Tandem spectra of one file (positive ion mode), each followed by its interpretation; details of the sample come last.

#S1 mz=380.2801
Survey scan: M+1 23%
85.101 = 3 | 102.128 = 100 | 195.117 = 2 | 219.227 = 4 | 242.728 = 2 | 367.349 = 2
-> Ion formula probably C22H38NO4+. Estimated probability 0.89. RT 735 s. Collision energy 30.
Peaks:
- 102.128 = C6H16N+

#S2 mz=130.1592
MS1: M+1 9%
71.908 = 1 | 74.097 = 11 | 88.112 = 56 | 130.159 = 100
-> Ion formula C8H20N+; adduct and structure open. Class: Organonitrogen compounds. Estimated probability 1.00. RT 735 s. Collision energy 30.
Peaks:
- 74.097 = C4H12N+ (loss of C4H8)
- 88.112 = C5H14N+ (loss of C3H6)
- 130.159 = C8H20N+ precursor

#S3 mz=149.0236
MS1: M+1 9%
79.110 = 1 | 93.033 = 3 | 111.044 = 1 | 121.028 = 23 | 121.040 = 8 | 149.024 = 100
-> Ion formula C8H5O3+; adduct and structure open. Estimated probability 1.00. RT 735 s. Collision energy 30.
Peaks:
- 93.033 = C6H5O+ (loss of C2O2)
- 121.028 = C7H5O2+ (loss of CO)
- 149.024 = C8H5O3+ precursor

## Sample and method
Species: Arabidopsis thaliana
Acquired on: Thermo Q Exactive HF hybrid Orbitrap
Material: plant tissue
Method: lipidomics, CSH C18, positive mode
Study: Arabidopsis Nit1 knockout metabolomics
